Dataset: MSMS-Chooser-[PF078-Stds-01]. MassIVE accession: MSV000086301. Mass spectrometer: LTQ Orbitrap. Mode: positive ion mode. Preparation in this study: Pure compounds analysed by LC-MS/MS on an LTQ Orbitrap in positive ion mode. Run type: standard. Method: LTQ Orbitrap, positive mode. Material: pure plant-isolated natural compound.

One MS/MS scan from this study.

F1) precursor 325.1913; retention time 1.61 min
81.0702 3 C6H9+
101.0035 3
125.0600 5 C7H9O2+
158.0965 22 C11H12N+
196.1122 18 C14H14N+
208.1117 3 C15H14N+
210.1285 4 C15H16N+
237.9081 3
250.1575 9 C18H20N+
325.1909 100 C20H25N2O2+ (precursor)
-> The ion is C20H25N2O2+. Confidence 0.99.
